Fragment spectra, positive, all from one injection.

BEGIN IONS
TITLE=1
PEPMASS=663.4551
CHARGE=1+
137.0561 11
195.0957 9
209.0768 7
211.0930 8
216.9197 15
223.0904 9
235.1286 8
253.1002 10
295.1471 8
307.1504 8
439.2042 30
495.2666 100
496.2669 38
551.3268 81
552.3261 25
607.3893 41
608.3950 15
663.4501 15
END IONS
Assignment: [M+H]+ of C42H63O4P. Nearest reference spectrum Tris(2,4-di-tert-butylphenyl)phosphate, CC(C)(C)c1ccc(OP(=O)(Oc2ccc(C(C)(C)C)cc2C(C)(C)C)Oc2ccc(C(C)(C)C)cc2C(C)(C)C)c(C(C)(C)C)c1; the fit is partial, so an isomer is as likely. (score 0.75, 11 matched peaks). Retention 676 s.
Fragment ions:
  m/z 439.2042 C26H32O4P+
  m/z 495.2666 C30H40O4P+ loss of C12H24
  m/z 551.3268 C34H48O4P+ loss of C8H16
  m/z 607.3893 C38H56O4P+ loss of C4H8
  m/z 663.4501 C42H64O4P+ precursor

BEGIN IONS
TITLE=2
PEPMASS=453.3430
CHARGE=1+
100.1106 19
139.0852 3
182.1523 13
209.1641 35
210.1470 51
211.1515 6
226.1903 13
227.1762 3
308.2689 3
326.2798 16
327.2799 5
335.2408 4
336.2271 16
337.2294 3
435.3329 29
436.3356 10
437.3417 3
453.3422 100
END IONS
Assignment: The ion is C24H45N4O4+. Class: Lactams. Estimated probability 1.00. Retention 203 s.
Fragment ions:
  m/z 209.1641 C12H21N2O+
  m/z 210.1470 C7H20N3O4+
  m/z 226.1903 C12H24N3O+
  m/z 227.1762 C12H23N2O2+
  m/z 308.2689 C18H34N3O+ loss of C6H11NO3
  m/z 326.2798 C18H36N3O2+ loss of C6H9NO2
  m/z 327.2799 C22H35N2+ loss of C2H10N2O4
  m/z 336.2271 C18H30N3O3+ loss of C6H15NO
  m/z 435.3329 C24H43N4O3+ loss of H2O
  m/z 453.3422 C24H45N4O4+ precursor

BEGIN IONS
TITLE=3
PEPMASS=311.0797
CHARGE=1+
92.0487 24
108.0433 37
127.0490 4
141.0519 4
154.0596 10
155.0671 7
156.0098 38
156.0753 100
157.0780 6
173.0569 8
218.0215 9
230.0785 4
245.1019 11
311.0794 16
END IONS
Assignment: Sulfadimethoxine, C12H14N4O4S, [M+H]+, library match (level 2). SMILES COc1cc(NS(=O)(=O)c2ccc(N)cc2)nc(OC)n1 The spectrum does not separate it from Sulfadoxine (COc1ncnc(NS(=O)(=O)c2ccc(N)cc2)c1OC). Retention 234 s.
Fragment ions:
  m/z 92.0487 C6H6N+
  m/z 127.0490 C5H7N2O2+ loss of C7H8N2O2S
  m/z 173.0569 C6H9N2O4+ loss of C6H6N2S
  m/z 245.1019 C12H13N4O2+ loss of H2O2S
  m/z 311.0794 C12H15N4O4S+ precursor

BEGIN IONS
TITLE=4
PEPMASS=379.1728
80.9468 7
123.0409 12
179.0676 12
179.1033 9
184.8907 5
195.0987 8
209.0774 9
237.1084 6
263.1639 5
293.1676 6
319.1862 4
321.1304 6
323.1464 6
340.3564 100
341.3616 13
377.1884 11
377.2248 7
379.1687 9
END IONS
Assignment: Not annotated. Retention 586 s.

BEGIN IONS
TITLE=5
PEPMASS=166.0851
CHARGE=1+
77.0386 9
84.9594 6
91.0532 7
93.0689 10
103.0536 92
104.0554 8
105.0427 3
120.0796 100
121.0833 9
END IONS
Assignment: Best structure, with high confidence: Phenylalanine, NC(Cc1ccccc1)C(=O)O (C9H11NO2, [M+H]+). Class: Carboxylic acids and derivatives. Estimated probability 0.93. Retention 29 s.
Fragment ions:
  m/z 77.0386 C6H5+ phenyl
  m/z 91.0532 C7H7+ benzyl/tropylium
  m/z 93.0689 C7H9+ loss of C2H3NO2
  m/z 103.0536 C8H7+ loss of CH5NO2
  m/z 120.0796 C8H10N+ phenylalanine immonium
Chance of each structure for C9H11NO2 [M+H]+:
  93% Phenylalanine, NC(Cc1ccccc1)C(=O)O
  7% none of these

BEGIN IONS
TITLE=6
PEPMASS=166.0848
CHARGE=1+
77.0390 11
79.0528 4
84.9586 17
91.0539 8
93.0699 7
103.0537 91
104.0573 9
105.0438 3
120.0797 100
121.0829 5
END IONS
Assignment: Level 2: Phenylalanine | C9H11NO2 | [M+H]+ | NC(Cc1ccccc1)C(=O)O. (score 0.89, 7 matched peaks). Retention 27 s.
Fragment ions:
  m/z 91.0539 C7H7+ benzyl/tropylium
  m/z 93.0699 C7H9+ loss of C2H3NO2
  m/z 103.0537 C8H7+ loss of CH5NO2
  m/z 120.0797 C8H10N+ phenylalanine immonium

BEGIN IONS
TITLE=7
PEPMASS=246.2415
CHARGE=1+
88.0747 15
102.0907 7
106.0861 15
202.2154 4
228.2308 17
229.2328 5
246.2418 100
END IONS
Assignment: The ion is C14H32NO2+. Class: Fatty Acyls. Estimated probability 1.00. Retention 273 s.
Fragment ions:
  m/z 202.2154 C12H28NO+ loss of C2H4O
  m/z 228.2308 C14H30NO+ loss of H2O
  m/z 246.2418 C14H32NO2+ precursor

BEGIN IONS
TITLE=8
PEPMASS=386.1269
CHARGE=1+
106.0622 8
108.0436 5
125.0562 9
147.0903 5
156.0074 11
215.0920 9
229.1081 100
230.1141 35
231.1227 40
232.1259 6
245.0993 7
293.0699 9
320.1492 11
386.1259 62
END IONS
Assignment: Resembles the [M+H]+ spectrum of Sulfapyrazole (Cc1cc(NS(=O)(=O)c2ccc(N)cc2)n(-c2ccccc2)n1, m/z 329.1067); the precursor differs by +C2H3NO. Ion C18H20N5O3S+, neutral C18H19N5O3S. The scaffold is a hypothesis. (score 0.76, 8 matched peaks). Retention 321 s.
Fragment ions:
  m/z 215.0920 C11H11N4O+ loss of C7H9NO2S
  m/z 229.1081 C12H13N4O+ loss of C6H7NO2S
  m/z 386.1259 C18H20N5O3S+ precursor

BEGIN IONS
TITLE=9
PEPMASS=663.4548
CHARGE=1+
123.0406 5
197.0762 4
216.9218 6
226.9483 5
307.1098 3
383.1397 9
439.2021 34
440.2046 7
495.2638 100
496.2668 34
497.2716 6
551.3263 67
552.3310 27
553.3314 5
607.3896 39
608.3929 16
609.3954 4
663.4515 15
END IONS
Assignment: Putatively Tris(2,4-di-tert-butylphenyl)phosphate (C42H63O4P, [M+H]+): CC(C)(C)c1ccc(OP(=O)(Oc2ccc(C(C)(C)C)cc2C(C)(C)C)Oc2ccc(C(C)(C)C)cc2C(C)(C)C)c(C(C)(C)C)c1. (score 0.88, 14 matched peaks). Retention 675 s.
Fragment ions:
  m/z 383.1397 C22H24O4P+
  m/z 439.2021 C26H32O4P+
  m/z 495.2638 C30H40O4P+ loss of C12H24
  m/z 551.3263 C34H48O4P+ loss of C8H16
  m/z 607.3896 C38H56O4P+ loss of C4H8
  m/z 663.4515 C42H64O4P+ precursor

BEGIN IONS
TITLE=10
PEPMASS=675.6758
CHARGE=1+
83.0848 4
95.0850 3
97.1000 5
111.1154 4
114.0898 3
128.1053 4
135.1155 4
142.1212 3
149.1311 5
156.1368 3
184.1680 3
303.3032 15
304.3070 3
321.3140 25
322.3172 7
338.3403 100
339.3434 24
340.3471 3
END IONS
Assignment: The ion is C44H87N2O2+. Class: Fatty Acyls. Estimated probability 1.00. Retention 553 s.
Fragment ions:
  m/z 97.1000 C7H13+
  m/z 321.3140 C22H41O+
  m/z 338.3403 C22H44NO+

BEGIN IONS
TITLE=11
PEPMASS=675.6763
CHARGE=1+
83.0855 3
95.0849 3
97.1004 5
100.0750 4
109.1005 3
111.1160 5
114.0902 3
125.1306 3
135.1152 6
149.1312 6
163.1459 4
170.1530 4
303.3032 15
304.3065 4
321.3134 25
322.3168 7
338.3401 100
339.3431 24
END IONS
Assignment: The ion is C44H87N2O2+. Class: Fatty Acyls. Estimated probability 0.99. Retention 553 s.
Fragment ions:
  m/z 97.1004 C7H13+
  m/z 111.1160 C8H15+
  m/z 163.1459 C7H19N2O2+
  m/z 170.1530 C10H20NO+
  m/z 321.3134 C22H41O+
  m/z 338.3401 C22H44NO+

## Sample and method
Source given for the study: fish gut microbiome
MS platform: maXis
Method: maXis LC-MS/MS
Material: gut microbiome culture with seaweed
Data set: Seaweed Digestion Cultures
Repository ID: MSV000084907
